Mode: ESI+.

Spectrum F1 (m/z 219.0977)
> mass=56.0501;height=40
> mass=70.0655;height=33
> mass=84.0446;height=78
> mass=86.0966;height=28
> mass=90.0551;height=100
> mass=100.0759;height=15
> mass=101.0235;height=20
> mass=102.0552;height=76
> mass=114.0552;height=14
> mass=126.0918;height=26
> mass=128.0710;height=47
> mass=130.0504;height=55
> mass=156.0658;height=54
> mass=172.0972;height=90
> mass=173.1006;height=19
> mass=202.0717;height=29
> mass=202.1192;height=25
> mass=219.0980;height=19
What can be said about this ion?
Ion C8H15N2O5+, likely [M+H]+ of C8H14N2O5; structure open. Class: Carboxylic acids and derivatives. tR 19 s.
Assigned peaks: 219.0980 precursor; 202.0717 C8H12NO5+ (loss of NH3); 156.0658 C7H10NO3+ (loss of CH5NO2); 130.0504 C5H8NO3+ (loss of C3H7NO2); 128.0710 C6H10NO2+ (loss of C2H5NO3); 126.0918 C7H12NO+ (loss of CH3NO4); 114.0552 C5H8NO2+ (loss of C3H7NO3); 102.0552 C4H8NO2+ (loss of C4H7NO3); 101.0235 C4H5O3+ (loss of C4H10N2O2); 100.0759 C5H10NO+ (loss of C3H5NO4); 90.0551 C3H8NO2+ (loss of C5H7NO3); 86.0966 C5H12N+ (loss of C3H3NO5); 84.0446 C4H6NO+ (loss of C4H9NO4); 70.0655 C4H8N+ (loss of C4H7NO5); 56.0501 C3H6N+ (loss of C5H9NO5)

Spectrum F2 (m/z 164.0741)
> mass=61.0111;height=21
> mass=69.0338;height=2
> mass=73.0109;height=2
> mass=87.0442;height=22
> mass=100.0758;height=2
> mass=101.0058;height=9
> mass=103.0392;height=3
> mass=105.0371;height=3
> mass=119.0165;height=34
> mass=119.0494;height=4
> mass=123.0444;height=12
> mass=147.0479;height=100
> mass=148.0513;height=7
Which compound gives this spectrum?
Composition C6H14NO2S+; not identified further. Class: Carboxylic acids and derivatives. tR 24 s.
Assigned peaks: 147.0479 C6H11O2S+ (loss of NH3); 119.0165 C4H7O2S+ (loss of C2H7N); 101.0058 C4H5OS+ (loss of C2H9NO); 87.0442 C4H7O2+ (loss of C2H7NS); 61.0111 C2H5S+ (loss of C4H9NO2)

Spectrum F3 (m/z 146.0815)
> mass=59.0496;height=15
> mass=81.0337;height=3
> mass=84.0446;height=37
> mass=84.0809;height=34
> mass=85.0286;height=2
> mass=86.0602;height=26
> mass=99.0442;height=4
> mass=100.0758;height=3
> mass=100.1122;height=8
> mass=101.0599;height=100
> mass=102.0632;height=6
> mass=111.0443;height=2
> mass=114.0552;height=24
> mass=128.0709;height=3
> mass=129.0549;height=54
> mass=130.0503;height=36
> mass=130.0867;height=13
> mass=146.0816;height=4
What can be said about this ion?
Ion C6H12NO3+, likely [M+H]+ of C6H11NO3; structure open. tR 33 s.
Assigned peaks: 146.0816 precursor; 130.0503 C5H8NO3+ (loss of CH4); 129.0549 C6H9O3+ (loss of NH3); 114.0552 C5H8NO2+ (loss of CH4O); 101.0599 C5H9O2+ (loss of CH3NO); 99.0442 C5H7O2+ (loss of CH5NO); 86.0602 C4H8NO+ (loss of C2H4O2); 84.0809 C5H10N+ (loss of CH2O3); 84.0446 C4H6NO+ (loss of C2H6O2); 59.0496 C3H7O+ (loss of C3H5NO2)

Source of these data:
Source: Homo sapiens
Acquired on: Q Exactive
Study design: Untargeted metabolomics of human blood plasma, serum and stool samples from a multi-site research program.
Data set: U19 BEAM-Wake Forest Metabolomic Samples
Keywords: Serum, Plasma, Fecal
